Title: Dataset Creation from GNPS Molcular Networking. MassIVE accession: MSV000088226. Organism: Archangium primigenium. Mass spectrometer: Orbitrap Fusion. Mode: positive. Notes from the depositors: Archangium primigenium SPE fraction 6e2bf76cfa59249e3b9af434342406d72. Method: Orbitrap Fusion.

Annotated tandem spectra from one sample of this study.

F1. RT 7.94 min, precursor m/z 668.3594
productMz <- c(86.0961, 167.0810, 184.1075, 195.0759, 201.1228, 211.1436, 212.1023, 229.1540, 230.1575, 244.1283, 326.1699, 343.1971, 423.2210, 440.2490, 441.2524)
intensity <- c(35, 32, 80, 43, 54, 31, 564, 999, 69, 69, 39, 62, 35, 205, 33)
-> Likely formula C30H49N7O10 ([M+H]+, ion C30H50N7O10+). Confidence 0.98.
Peak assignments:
  184.1075 C8H14N3O2+
  195.0759 C9H11N2O3+
  201.1228 C9H17N2O3+
  212.1023 C9H14N3O3+
  229.1540 C11H21N2O3+
  244.1283 C10H18N3O4+
  343.1971 C15H27N4O5+
  440.2490 C20H34N5O6+

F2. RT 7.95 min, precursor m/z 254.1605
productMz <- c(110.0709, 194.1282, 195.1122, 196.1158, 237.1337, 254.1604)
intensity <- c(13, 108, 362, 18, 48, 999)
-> Likely formula C11H19N5O2 ([M+H]+, ion C11H20N5O2+). Class: Carboxylic acids and derivatives. Confidence 0.96.
Peak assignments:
  194.1282 C10H16N3O+ (loss of CH4N2O)
  195.1122 C10H15N2O2+ (loss of CH5N3)
  237.1337 C11H17N4O2+ (loss of NH3)
  254.1604 C11H20N5O2+ precursor
Candidates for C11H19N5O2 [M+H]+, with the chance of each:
  Verpacamide A, NC(N)=NCCCC1NC(=O)C2CCCN2C1=O: 0.43
  not listed: 0.57

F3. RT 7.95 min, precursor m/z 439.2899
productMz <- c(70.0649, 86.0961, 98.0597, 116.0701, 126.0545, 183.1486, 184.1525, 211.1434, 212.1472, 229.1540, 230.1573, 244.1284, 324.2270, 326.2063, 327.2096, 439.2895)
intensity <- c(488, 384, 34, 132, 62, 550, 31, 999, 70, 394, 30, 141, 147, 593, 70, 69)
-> Likely formula C22H38N4O5 ([M+H]+, ion C22H39N4O5+). Class: Polypeptides. Confidence 0.97.
Peak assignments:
  70.0649 C4H8N+
  86.0961 C5H12N+
  116.0701 C5H10NO2+
  126.0545 C6H8NO2+
  183.1486 C10H19N2O+
  211.1434 C11H19N2O2+
  229.1540 C11H21N2O3+
  244.1284 C10H18N3O4+
  324.2270 C17H30N3O3+
  326.2063 C16H28N3O4+
  439.2895 C22H39N4O5+ precursor
Candidates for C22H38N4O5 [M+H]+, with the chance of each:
  CC(C)CC(N)C(=O)N1CCCC1C(=O)N1CCCC1C(=O)NC(CC(C)C)C(=O)O: 0.04
  CCC(C)C(NC(=O)C1CCCN1C(=O)C1CCCN1C(=O)C(N)CC(C)C)C(=O)O (in silico): 0.04
  CCC(C)C(N)C(=O)N1CCCC1C(=O)N1CCCC1C(=O)NC(C(=O)O)C(C)CC (in silico): 0.03
  CCC(C)C(N)C(=O)N1CCCC1C(=O)N1CCCC1C(=O)NC(CC(C)C)C(=O)O (in silico): 0.03
  not listed: 0.86

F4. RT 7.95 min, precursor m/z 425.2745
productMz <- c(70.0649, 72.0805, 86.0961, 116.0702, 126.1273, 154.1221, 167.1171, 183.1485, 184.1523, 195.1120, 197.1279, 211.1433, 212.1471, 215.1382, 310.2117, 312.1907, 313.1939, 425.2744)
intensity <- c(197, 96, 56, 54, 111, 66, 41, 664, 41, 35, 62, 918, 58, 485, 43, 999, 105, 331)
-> Likely formula C21H36N4O5 ([M+H]+, ion C21H37N4O5+). Confidence 0.98.
Peak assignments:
  70.0649 C4H8N+
  72.0805 C4H10N+
  86.0961 C5H12N+
  116.0702 C5H10NO2+
  126.1273 C8H16N+
  154.1221 C9H16NO+
  167.1171 C9H15N2O+
  183.1485 C10H19N2O+
  197.1279 C10H17N2O2+
  211.1433 C11H19N2O2+
  215.1382 C10H19N2O3+
  310.2117 C16H28N3O3+
  312.1907 C15H26N3O4+
  425.2744 C21H37N4O5+ precursor

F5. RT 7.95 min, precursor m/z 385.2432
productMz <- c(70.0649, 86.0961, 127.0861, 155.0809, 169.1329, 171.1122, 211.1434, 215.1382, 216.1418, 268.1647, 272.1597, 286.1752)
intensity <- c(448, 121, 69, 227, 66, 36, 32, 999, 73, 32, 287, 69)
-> Likely formula C18H32N4O5 ([M+H]+, ion C18H33N4O5+). Confidence 0.96.
Peak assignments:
  70.0649 C4H8N+
  86.0961 C5H12N+
  127.0861 C6H11N2O+
  155.0809 C7H11N2O2+
  169.1329 C9H17N2O+
  215.1382 C10H19N2O3+
  272.1597 C12H22N3O4+
  286.1752 C13H24N3O4+ (loss of C5H9NO)
Candidates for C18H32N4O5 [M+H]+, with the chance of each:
  CCC(C)C(N)C(=O)NCC(=O)N1CCCC1C(=O)NC(C(=O)O)C(C)C (in silico): 0.11
  CC(C)CC(N)C(=O)NCC(=O)N1CCCC1C(=O)NC(C(=O)O)C(C)C (in silico): 0.11
  not listed: 0.78

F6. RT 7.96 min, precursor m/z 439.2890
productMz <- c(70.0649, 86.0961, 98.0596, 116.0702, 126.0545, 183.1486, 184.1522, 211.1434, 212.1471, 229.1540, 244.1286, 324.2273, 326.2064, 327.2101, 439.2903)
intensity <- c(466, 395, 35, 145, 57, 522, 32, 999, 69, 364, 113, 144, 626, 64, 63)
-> Likely formula C22H38N4O5 ([M+H]+, ion C22H39N4O5+). Confidence 0.97.
Peak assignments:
  70.0649 C4H8N+
  86.0961 C5H12N+
  116.0702 C5H10NO2+
  126.0545 C6H8NO2+
  183.1486 C10H19N2O+
  211.1434 C11H19N2O2+
  229.1540 C11H21N2O3+
  244.1286 C10H18N3O4+
  324.2273 C17H30N3O3+
  326.2064 C16H28N3O4+
  439.2903 C22H39N4O5+ precursor
Candidates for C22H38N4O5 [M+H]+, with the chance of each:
  CC(C)CC(N)C(=O)N1CCCC1C(=O)N1CCCC1C(=O)NC(CC(C)C)C(=O)O: 0.04
  CCC(C)C(NC(=O)C1CCCN1C(=O)C1CCCN1C(=O)C(N)CC(C)C)C(=O)O (in silico): 0.04
  CCC(C)C(N)C(=O)N1CCCC1C(=O)N1CCCC1C(=O)NC(C(=O)O)C(C)CC (in silico): 0.03
  CCC(C)C(N)C(=O)N1CCCC1C(=O)N1CCCC1C(=O)NC(CC(C)C)C(=O)O (in silico): 0.03
  not listed: 0.86

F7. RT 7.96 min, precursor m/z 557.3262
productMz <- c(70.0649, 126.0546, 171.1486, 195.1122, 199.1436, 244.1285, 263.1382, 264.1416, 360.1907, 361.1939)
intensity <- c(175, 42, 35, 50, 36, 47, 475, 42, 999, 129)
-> Not annotated.

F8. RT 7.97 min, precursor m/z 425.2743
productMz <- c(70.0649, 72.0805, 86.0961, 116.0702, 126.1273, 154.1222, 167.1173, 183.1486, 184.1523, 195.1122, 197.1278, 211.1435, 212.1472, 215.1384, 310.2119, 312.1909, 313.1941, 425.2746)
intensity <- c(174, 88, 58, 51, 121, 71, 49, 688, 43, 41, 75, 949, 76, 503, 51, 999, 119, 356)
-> Likely formula C21H36N4O5 ([M+H]+, ion C21H37N4O5+). Confidence 0.98.
Peak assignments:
  70.0649 C4H8N+
  72.0805 C4H10N+
  86.0961 C5H12N+
  116.0702 C5H10NO2+
  126.1273 C8H16N+
  154.1222 C9H16NO+
  167.1173 C9H15N2O+
  183.1486 C10H19N2O+
  195.1122 C10H15N2O2+
  197.1278 C10H17N2O2+
  211.1435 C11H19N2O2+
  215.1384 C10H19N2O3+
  310.2119 C16H28N3O3+
  312.1909 C15H26N3O4+
  425.2746 C21H37N4O5+ precursor

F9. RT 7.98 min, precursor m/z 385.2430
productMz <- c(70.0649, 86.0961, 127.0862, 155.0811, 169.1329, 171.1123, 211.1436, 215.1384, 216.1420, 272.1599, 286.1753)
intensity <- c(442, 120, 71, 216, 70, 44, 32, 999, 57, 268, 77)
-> Likely formula C18H32N4O5 ([M+H]+, ion C18H33N4O5+). Class: Polypeptides. Confidence 0.96.
Peak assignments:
  70.0649 C4H8N+
  86.0961 C5H12N+
  127.0862 C6H11N2O+
  155.0811 C7H11N2O2+
  169.1329 C9H17N2O+
  171.1123 C8H15N2O2+
  215.1384 C10H19N2O3+
  272.1599 C12H22N3O4+
  286.1753 C13H24N3O4+ (loss of C5H9NO)
Candidates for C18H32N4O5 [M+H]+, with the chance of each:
  CCC(C)C(N)C(=O)NCC(=O)N1CCCC1C(=O)NC(C(=O)O)C(C)C (in silico): 0.11
  CC(C)CC(N)C(=O)NCC(=O)N1CCCC1C(=O)NC(C(=O)O)C(C)C (in silico): 0.11
  not listed: 0.78

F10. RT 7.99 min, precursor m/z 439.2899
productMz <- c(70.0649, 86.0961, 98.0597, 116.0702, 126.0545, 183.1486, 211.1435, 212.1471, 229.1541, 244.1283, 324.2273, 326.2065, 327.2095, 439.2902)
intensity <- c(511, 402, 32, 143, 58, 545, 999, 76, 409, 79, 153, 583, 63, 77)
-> Likely formula C22H38N4O5 ([M+H]+, ion C22H39N4O5+). Confidence 0.98.
Peak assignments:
  70.0649 C4H8N+
  86.0961 C5H12N+
  116.0702 C5H10NO2+
  126.0545 C6H8NO2+
  183.1486 C10H19N2O+
  211.1435 C11H19N2O2+
  229.1541 C11H21N2O3+
  244.1283 C10H18N3O4+
  324.2273 C17H30N3O3+
  326.2065 C16H28N3O4+
  439.2902 C22H39N4O5+ precursor
Candidates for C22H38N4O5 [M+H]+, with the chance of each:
  CC(C)CC(N)C(=O)N1CCCC1C(=O)N1CCCC1C(=O)NC(CC(C)C)C(=O)O: 0.04
  CCC(C)C(NC(=O)C1CCCN1C(=O)C1CCCN1C(=O)C(N)CC(C)C)C(=O)O (in silico): 0.04
  CCC(C)C(N)C(=O)N1CCCC1C(=O)N1CCCC1C(=O)NC(C(=O)O)C(C)CC (in silico): 0.03
  CCC(C)C(N)C(=O)N1CCCC1C(=O)N1CCCC1C(=O)NC(CC(C)C)C(=O)O (in silico): 0.03
  not listed: 0.86

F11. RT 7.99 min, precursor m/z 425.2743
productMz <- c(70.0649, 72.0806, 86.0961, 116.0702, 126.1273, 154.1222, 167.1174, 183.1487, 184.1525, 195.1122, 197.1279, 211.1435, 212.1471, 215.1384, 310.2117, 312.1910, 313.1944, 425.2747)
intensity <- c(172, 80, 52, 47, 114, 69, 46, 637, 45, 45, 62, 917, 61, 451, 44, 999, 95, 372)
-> Likely formula C21H36N4O5 ([M+H]+, ion C21H37N4O5+). Class: Polypeptides. Confidence 0.98.
Peak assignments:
  70.0649 C4H8N+
  72.0806 C4H10N+
  86.0961 C5H12N+
  116.0702 C5H10NO2+
  126.1273 C8H16N+
  154.1222 C9H16NO+
  167.1174 C9H15N2O+
  183.1487 C10H19N2O+
  195.1122 C10H15N2O2+
  197.1279 C10H17N2O2+
  211.1435 C11H19N2O2+
  215.1384 C10H19N2O3+
  310.2117 C16H28N3O3+
  312.1910 C15H26N3O4+
  425.2747 C21H37N4O5+ precursor

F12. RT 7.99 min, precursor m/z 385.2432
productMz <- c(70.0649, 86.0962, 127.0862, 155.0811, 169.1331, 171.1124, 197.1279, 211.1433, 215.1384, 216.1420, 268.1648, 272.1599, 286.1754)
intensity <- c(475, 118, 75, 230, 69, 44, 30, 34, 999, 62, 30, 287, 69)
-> Likely formula C18H32N4O5 ([M+H]+, ion C18H33N4O5+). Class: Polypeptides. Confidence 0.98.
Peak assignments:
  70.0649 C4H8N+
  86.0962 C5H12N+
  127.0862 C6H11N2O+
  155.0811 C7H11N2O2+
  169.1331 C9H17N2O+
  171.1124 C8H15N2O2+
  215.1384 C10H19N2O3+
  272.1599 C12H22N3O4+
  286.1754 C13H24N3O4+ (loss of C5H9NO)
Candidates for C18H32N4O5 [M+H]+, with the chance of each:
  CC(C)CC(N)C(=O)NCC(=O)N1CCCC1C(=O)NC(C(=O)O)C(C)C (in silico): 0.11
  CCC(C)C(N)C(=O)NCC(=O)N1CCCC1C(=O)NC(C(=O)O)C(C)C (in silico): 0.09
  not listed: 0.80

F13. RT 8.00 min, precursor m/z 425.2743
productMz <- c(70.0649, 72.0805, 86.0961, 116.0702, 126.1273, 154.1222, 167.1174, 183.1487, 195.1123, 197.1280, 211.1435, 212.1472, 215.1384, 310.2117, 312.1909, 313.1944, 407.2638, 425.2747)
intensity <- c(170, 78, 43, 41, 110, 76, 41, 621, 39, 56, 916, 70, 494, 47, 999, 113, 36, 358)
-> Likely formula C21H36N4O5 ([M+H]+, ion C21H37N4O5+). Confidence 0.98.
Peak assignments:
  70.0649 C4H8N+
  72.0805 C4H10N+
  86.0961 C5H12N+
  116.0702 C5H10NO2+
  126.1273 C8H16N+
  154.1222 C9H16NO+
  167.1174 C9H15N2O+
  183.1487 C10H19N2O+
  197.1280 C10H17N2O2+
  211.1435 C11H19N2O2+
  215.1384 C10H19N2O3+
  310.2117 C16H28N3O3+
  312.1909 C15H26N3O4+
  425.2747 C21H37N4O5+ precursor

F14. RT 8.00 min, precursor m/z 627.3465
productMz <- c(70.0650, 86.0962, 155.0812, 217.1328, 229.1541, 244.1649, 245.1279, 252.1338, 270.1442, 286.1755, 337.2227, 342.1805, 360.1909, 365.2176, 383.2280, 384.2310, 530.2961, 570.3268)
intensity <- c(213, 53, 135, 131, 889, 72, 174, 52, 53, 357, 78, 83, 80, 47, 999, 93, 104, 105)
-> Likely formula C32H46N6O7 ([M+H]+, ion C32H47N6O7+). Confidence 0.99.
Peak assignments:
  70.0650 C4H8N+
  86.0962 C5H12N+
  155.0812 C7H11N2O2+
  217.1328 C13H17N2O+
  229.1541 C11H21N2O3+
  244.1649 C11H22N3O3+
  245.1279 C14H17N2O2+
  252.1338 C12H18N3O3+
  270.1442 C12H20N3O4+
  286.1755 C13H24N3O4+
  337.2227 C17H29N4O3+
  342.1805 C19H24N3O3+
  360.1909 C19H26N3O4+
  365.2176 C18H29N4O4+
  383.2280 C18H31N4O5+
  530.2961 C27H40N5O6+ (loss of C5H7NO)
  570.3268 C30H44N5O6+ (loss of C2H3NO)
Candidates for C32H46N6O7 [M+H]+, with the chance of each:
  Isoleucine, L-prolyl-phenylalanyl-prolylglycyl-prolyl-, CCC(C)C(NC(=O)C1CCCN1C(=O)CNC(=O)C1CCCN1C(=O)C(Cc1ccccc1)NC(=O)C1CCCN1)C(=O)O: 0.44
  not listed: 0.56

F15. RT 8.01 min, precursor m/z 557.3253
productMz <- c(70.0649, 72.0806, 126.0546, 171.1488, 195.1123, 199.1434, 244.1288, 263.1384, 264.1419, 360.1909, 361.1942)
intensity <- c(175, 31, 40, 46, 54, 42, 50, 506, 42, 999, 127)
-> Unassigned.

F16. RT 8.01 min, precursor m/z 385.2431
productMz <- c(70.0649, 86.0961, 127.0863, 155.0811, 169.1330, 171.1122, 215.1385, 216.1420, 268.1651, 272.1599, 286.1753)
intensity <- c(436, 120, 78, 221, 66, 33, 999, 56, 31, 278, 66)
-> Likely formula C18H32N4O5 ([M+H]+, ion C18H33N4O5+). Class: Polypeptides. Confidence 0.99.
Peak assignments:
  70.0649 C4H8N+
  86.0961 C5H12N+
  127.0863 C6H11N2O+
  155.0811 C7H11N2O2+
  169.1330 C9H17N2O+
  215.1385 C10H19N2O3+
  272.1599 C12H22N3O4+
  286.1753 C13H24N3O4+ (loss of C5H9NO)
Candidates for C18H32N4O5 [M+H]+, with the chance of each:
  CC(C)CC(N)C(=O)NCC(=O)N1CCCC1C(=O)NC(C(=O)O)C(C)C (in silico): 0.11
  CCC(C)C(N)C(=O)NCC(=O)N1CCCC1C(=O)NC(C(=O)O)C(C)C (in silico): 0.09
  not listed: 0.80

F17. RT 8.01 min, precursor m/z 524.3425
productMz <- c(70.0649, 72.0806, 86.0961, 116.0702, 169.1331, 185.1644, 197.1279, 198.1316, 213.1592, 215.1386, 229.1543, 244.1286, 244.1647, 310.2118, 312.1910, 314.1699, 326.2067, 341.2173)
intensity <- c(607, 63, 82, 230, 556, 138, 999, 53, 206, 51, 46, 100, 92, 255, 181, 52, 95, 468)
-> Likely formula C26H45N5O6 ([M+H]+, ion C26H46N5O6+). Class: Polypeptides. Confidence 0.96.
Peak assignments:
  70.0649 C4H8N+
  72.0806 C4H10N+
  86.0961 C5H12N+
  116.0702 C5H10NO2+
  169.1331 C9H17N2O+
  185.1644 C10H21N2O+
  197.1279 C10H17N2O2+
  213.1592 C11H21N2O2+
  215.1386 C10H19N2O3+
  229.1543 C11H21N2O3+
  244.1286 C10H18N3O4+
  244.1647 C11H22N3O3+
  310.2118 C16H28N3O3+
  312.1910 C15H26N3O4+
  314.1699 C14H24N3O5+
  326.2067 C16H28N3O4+
  341.2173 C16H29N4O4+
Candidates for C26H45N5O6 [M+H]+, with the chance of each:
  CC(C)CC(NC(=O)C(N)C(C)C)C(=O)N1CCCC1C(=O)NC(C(=O)N1CCCC1C(=O)O)C(C)C: 0.59
  CCC(C)C(NC(=O)C(N)C(C)C)C(=O)N1CCCC1C(=O)NC(C(=O)N1CCCC1C(=O)O)C(C)C (in silico): 0.03
  not listed: 0.38

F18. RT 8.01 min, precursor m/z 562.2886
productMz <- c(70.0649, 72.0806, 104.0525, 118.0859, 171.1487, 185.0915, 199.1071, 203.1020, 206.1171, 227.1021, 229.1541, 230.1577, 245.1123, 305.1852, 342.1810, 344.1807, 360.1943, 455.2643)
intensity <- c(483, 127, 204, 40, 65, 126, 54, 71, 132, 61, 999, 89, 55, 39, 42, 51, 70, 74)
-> Likely formula C24H43N5O8S ([M+H]+, ion C24H44N5O8S+). Confidence 0.92.
Peak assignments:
  70.0649 C4H8N+
  72.0806 C4H10N+
  104.0525 C4H10NS+
  118.0859 C5H12NO2+
  171.1487 C9H19N2O+
  185.0915 C8H13N2O3+
  199.1071 C9H15N2O3+
  203.1020 C8H15N2O4+
  206.1171 C12H16NO2+
  227.1021 C10H15N2O4+
  229.1541 C11H21N2O3+
  245.1123 C10H17N2O5+
  344.1807 C15H26N3O6+
  360.1943 C16H30N3O4S+

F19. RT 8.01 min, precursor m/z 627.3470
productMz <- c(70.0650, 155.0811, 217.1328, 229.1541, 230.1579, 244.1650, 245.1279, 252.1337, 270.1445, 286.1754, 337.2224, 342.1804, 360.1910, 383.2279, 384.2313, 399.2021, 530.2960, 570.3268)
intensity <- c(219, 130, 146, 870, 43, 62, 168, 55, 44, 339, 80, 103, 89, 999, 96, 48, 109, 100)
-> Likely formula C32H46N6O7 ([M+H]+, ion C32H47N6O7+). Confidence 0.99.
Peak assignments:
  70.0650 C4H8N+
  155.0811 C7H11N2O2+
  217.1328 C13H17N2O+
  229.1541 C11H21N2O3+
  244.1650 C11H22N3O3+
  245.1279 C14H17N2O2+
  252.1337 C12H18N3O3+
  270.1445 C12H20N3O4+
  286.1754 C13H24N3O4+
  337.2224 C17H29N4O3+
  342.1804 C19H24N3O3+
  360.1910 C19H26N3O4+
  383.2279 C18H31N4O5+
  399.2021 C21H27N4O4+
  530.2960 C27H40N5O6+ (loss of C5H7NO)
  570.3268 C30H44N5O6+ (loss of C2H3NO)
Candidates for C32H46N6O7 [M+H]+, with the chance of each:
  Isoleucine, L-prolyl-phenylalanyl-prolylglycyl-prolyl-, CCC(C)C(NC(=O)C1CCCN1C(=O)CNC(=O)C1CCCN1C(=O)C(Cc1ccccc1)NC(=O)C1CCCN1)C(=O)O: 0.44
  not listed: 0.56

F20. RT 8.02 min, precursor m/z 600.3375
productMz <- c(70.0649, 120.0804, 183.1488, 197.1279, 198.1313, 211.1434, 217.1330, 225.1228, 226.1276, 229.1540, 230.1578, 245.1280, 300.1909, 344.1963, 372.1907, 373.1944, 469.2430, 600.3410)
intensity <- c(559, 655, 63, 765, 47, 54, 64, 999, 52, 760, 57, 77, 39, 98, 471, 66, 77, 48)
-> Likely formula C31H45N5O7 ([M+H]+, ion C31H46N5O7+). Confidence 0.99.
Peak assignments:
  70.0649 C4H8N+
  120.0804 C8H10N+
  183.1488 C10H19N2O+
  197.1279 C10H17N2O2+
  211.1434 C11H19N2O2+
  217.1330 C13H17N2O+
  225.1228 C11H17N2O3+
  229.1540 C11H21N2O3+
  245.1280 C14H17N2O2+
  344.1963 C19H26N3O3+
  372.1907 C20H26N3O4+
  469.2430 C25H33N4O5+
  600.3410 C31H46N5O7+ precursor

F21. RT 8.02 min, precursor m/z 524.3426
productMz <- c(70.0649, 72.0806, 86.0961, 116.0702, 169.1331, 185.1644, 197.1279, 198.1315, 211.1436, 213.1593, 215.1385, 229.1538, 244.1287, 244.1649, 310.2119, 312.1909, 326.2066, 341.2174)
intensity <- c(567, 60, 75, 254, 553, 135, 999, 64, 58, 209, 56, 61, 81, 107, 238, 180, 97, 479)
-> Likely formula C26H45N5O6 ([M+H]+, ion C26H46N5O6+). Confidence 0.96.
Peak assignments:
  70.0649 C4H8N+
  72.0806 C4H10N+
  86.0961 C5H12N+
  116.0702 C5H10NO2+
  169.1331 C9H17N2O+
  185.1644 C10H21N2O+
  197.1279 C10H17N2O2+
  211.1436 C11H19N2O2+
  213.1593 C11H21N2O2+
  215.1385 C10H19N2O3+
  229.1538 C11H21N2O3+
  244.1287 C10H18N3O4+
  244.1649 C11H22N3O3+
  310.2119 C16H28N3O3+
  312.1909 C15H26N3O4+
  326.2066 C16H28N3O4+
  341.2174 C16H29N4O4+
Candidates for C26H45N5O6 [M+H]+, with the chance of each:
  CC(C)CC(NC(=O)C(N)C(C)C)C(=O)N1CCCC1C(=O)NC(C(=O)N1CCCC1C(=O)O)C(C)C: 0.59
  CCC(C)C(NC(=O)C(N)C(C)C)C(=O)N1CCCC1C(=O)NC(C(=O)N1CCCC1C(=O)O)C(C)C (in silico): 0.03
  not listed: 0.38

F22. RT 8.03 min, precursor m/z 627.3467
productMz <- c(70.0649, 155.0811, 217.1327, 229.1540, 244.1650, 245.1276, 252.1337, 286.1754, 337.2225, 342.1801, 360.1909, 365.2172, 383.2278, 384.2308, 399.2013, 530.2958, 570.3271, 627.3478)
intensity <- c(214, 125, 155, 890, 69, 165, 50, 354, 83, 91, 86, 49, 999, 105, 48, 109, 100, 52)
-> Likely formula C32H46N6O7 ([M+H]+, ion C32H47N6O7+). Class: Polypeptides. Confidence 0.99.
Peak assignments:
  70.0649 C4H8N+
  155.0811 C7H11N2O2+
  217.1327 C13H17N2O+
  229.1540 C11H21N2O3+
  244.1650 C11H22N3O3+
  245.1276 C14H17N2O2+
  252.1337 C12H18N3O3+
  286.1754 C13H24N3O4+
  337.2225 C17H29N4O3+
  342.1801 C19H24N3O3+
  360.1909 C19H26N3O4+
  365.2172 C18H29N4O4+
  383.2278 C18H31N4O5+
  399.2013 C21H27N4O4+
  530.2958 C27H40N5O6+ (loss of C5H7NO)
  570.3271 C30H44N5O6+ (loss of C2H3NO)
  627.3478 C32H47N6O7+ precursor
Candidates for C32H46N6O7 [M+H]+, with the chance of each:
  Isoleucine, L-prolyl-phenylalanyl-prolylglycyl-prolyl-, CCC(C)C(NC(=O)C1CCCN1C(=O)CNC(=O)C1CCCN1C(=O)C(Cc1ccccc1)NC(=O)C1CCCN1)C(=O)O: 0.44
  not listed: 0.56

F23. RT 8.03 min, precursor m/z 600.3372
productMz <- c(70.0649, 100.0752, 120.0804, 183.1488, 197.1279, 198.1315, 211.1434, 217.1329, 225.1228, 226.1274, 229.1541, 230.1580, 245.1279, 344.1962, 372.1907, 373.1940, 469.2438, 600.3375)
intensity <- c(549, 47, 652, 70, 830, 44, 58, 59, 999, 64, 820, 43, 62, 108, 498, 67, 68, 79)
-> Likely formula C31H45N5O7 ([M+H]+, ion C31H46N5O7+). Confidence 0.99.
Peak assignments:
  70.0649 C4H8N+
  100.0752 C5H10NO+
  120.0804 C8H10N+
  183.1488 C10H19N2O+
  197.1279 C10H17N2O2+
  211.1434 C11H19N2O2+
  217.1329 C13H17N2O+
  225.1228 C11H17N2O3+
  229.1541 C11H21N2O3+
  245.1279 C14H17N2O2+
  344.1962 C19H26N3O3+
  372.1907 C20H26N3O4+
  469.2438 C25H33N4O5+
  600.3375 C31H46N5O7+ precursor

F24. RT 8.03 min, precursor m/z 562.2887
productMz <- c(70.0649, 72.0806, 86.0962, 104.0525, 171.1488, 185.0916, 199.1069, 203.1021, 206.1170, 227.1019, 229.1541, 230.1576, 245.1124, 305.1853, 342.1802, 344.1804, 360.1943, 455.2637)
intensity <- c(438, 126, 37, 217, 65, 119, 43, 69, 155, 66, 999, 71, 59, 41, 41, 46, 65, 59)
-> Likely formula C24H43N5O8S ([M+H]+, ion C24H44N5O8S+). Confidence 0.92.
Peak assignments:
  70.0649 C4H8N+
  72.0806 C4H10N+
  104.0525 C4H10NS+
  171.1488 C9H19N2O+
  185.0916 C8H13N2O3+
  199.1069 C9H15N2O3+
  203.1021 C8H15N2O4+
  206.1170 C12H16NO2+
  227.1019 C10H15N2O4+
  229.1541 C11H21N2O3+
  245.1124 C10H17N2O5+
  305.1853 C17H25N2O3+
  342.1802 C11H28N5O5S+
  344.1804 C15H26N3O6+
  360.1943 C16H30N3O4S+

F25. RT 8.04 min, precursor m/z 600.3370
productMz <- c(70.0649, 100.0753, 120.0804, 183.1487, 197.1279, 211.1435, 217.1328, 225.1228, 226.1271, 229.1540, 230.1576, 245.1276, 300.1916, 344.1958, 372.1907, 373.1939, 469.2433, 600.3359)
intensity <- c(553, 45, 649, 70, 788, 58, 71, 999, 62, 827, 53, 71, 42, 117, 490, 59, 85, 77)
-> Likely formula C31H45N5O7 ([M+H]+, ion C31H46N5O7+). Confidence 0.99.
Peak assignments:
  70.0649 C4H8N+
  100.0753 C5H10NO+
  120.0804 C8H10N+
  183.1487 C10H19N2O+
  197.1279 C10H17N2O2+
  211.1435 C11H19N2O2+
  217.1328 C13H17N2O+
  225.1228 C11H17N2O3+
  229.1540 C11H21N2O3+
  245.1276 C14H17N2O2+
  344.1958 C19H26N3O3+
  372.1907 C20H26N3O4+
  469.2433 C25H33N4O5+
  600.3359 C31H46N5O7+ precursor

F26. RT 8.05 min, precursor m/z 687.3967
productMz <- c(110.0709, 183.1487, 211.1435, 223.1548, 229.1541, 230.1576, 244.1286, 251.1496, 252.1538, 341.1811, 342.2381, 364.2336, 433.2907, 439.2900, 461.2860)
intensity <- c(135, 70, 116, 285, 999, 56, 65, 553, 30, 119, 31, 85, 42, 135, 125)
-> No confident match or formula.

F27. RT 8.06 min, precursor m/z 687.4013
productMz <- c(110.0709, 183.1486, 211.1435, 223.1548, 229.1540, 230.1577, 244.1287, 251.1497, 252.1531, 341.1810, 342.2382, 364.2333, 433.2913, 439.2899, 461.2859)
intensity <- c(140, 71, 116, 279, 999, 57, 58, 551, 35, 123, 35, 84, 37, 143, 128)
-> Unknown.

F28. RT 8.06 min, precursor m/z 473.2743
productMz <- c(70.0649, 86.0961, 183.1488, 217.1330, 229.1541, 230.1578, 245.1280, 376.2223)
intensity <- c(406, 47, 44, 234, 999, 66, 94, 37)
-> Likely formula C25H36N4O5 ([M+H]+, ion C25H37N4O5+). Class: Polypeptides. Confidence 0.94.
Peak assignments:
  70.0649 C4H8N+
  86.0961 C5H12N+
  183.1488 C10H19N2O+
  217.1330 C13H17N2O+
  229.1541 C11H21N2O3+
  245.1280 C14H17N2O2+
Candidates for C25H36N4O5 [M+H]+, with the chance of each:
  CCC(C)C(NC(=O)C1CCCN1C(=O)C(Cc1ccccc1)NC(=O)C1CCCN1)C(=O)O (in silico): 0.16
  CC(C)CC(NC(=O)C1CCCN1C(=O)C(Cc1ccccc1)NC(=O)C1CCCN1)C(=O)O (in silico): 0.05
  not listed: 0.79

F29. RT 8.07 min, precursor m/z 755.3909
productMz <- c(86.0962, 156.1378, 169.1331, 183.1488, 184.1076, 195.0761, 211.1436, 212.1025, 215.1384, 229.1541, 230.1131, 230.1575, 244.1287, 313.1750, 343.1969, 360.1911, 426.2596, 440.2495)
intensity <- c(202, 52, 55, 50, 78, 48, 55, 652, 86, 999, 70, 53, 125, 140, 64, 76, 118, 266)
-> Likely formula C33H54N8O12 ([M+H]+, ion C33H55N8O12+). Confidence 0.93.
Peak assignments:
  86.0962 C5H12N+
  156.1378 C9H18NO+
  169.1331 C9H17N2O+
  183.1488 C10H19N2O+
  184.1076 C8H14N3O2+
  195.0761 C9H11N2O3+
  211.1436 C11H19N2O2+
  212.1025 C9H14N3O3+
  215.1384 C10H19N2O3+
  229.1541 C11H21N2O3+
  313.1750 C15H25N2O5+
  440.2495 C20H34N5O6+
